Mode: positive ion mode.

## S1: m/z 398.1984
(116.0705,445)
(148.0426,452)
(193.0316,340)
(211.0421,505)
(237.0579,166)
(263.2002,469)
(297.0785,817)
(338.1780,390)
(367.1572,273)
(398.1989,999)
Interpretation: C20H32NO5S+; most likely C20H31NO5S as [M+H]+. No structure assigned. Estimated probability 0.93. RT 264 s.
Peaks: 398.1989: precursor; 367.1572: C19H27O5S+ (CH5N lost); 338.1780: C18H28NO3S+ (C2H4O2 lost); 297.0785: C14H17O5S+ (C6H15N lost); 263.2002: C17H27O2+ (C3H5NO3S lost); 237.0579: C12H13O3S+ (C8H19NO2 lost); 211.0421: C10H11O3S+ (C10H21NO2 lost); 193.0316: C10H9O2S+; 148.0426: C5H10NO2S+; 116.0705: C5H10NO2+

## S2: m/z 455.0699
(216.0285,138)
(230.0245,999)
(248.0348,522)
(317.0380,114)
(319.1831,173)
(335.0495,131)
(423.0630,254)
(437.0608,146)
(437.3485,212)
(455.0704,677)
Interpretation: The ion is C20H20N2NaO5S2+. Another ion of the same compound would help confirm this. Estimated probability 0.96. RT 269 s.
Peaks: 455.0704: precursor; 437.0608: C20H18N2NaO4S2+ (H2O lost); 335.0495: C13H16N2NaO3S2+ (C7H4O2 lost); 230.0245: C10H9NNaO2S+; 216.0285: C11H6NO4+

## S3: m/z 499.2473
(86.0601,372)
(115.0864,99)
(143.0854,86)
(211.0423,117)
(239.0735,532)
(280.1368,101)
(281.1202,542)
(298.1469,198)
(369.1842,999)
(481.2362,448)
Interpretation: Best ion formula, uncertain: C24H39N2O7S+. Estimated probability 0.60. RT 257 s.
Peaks: 481.2362: C24H37N2O6S+ (H2O lost); 369.1842: C18H29N2O4S+ (C6H10O3 lost); 298.1469: C15H24NO3S+; 281.1202: C15H21O3S+; 280.1368: C15H22NO2S+; 239.0735: C12H15O3S+; 211.0423: C10H11O3S+; 143.0854: C11H11+; 115.0864: C5H11N2O+; 86.0601: C4H8NO+

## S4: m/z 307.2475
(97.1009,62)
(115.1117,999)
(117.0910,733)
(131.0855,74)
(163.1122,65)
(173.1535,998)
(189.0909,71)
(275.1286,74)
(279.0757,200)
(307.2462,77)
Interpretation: C16H35O5+; most likely C16H34O5 as [M+H]+. No structure assigned. Likely class: Organooxygen compounds. Estimated probability 0.96. RT 265 s.
Peaks: 307.2462: precursor; 173.1535: C10H21O2+ (C6H14O3 lost); 163.1122: C11H15O+ (C5H20O4 lost); 131.0855: C10H11+ (C6H24O5 lost); 117.0910: C6H13O2+ (C10H22O3 lost); 115.1117: C7H15O+ (C9H20O4 lost); 97.1009: C7H13+

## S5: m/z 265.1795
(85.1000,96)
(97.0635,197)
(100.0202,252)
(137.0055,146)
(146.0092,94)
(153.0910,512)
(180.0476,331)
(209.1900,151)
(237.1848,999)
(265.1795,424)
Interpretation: The ion is C16H25O3+. Estimated probability 0.97. RT 266 s.
Peaks: 265.1795: precursor; 237.1848: C15H25O2+ (CO lost); 209.1900: C14H25O+ (C2O2 lost); 153.0910: C9H13O2+ (C7H12O lost)

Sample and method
Organism: Pseudomonas
Mass spectrometer: Q Exactive
Preparation in this study: Crude Pseudomonas extract fractionated by SPE (20-100%) and numbered chromatographic fractions; LC-MS/MS on a Q Exactive.
Fraction: 16
Dataset: Fractions Pseudomonas
Tags: Bioactivity guided fractionation
MassIVE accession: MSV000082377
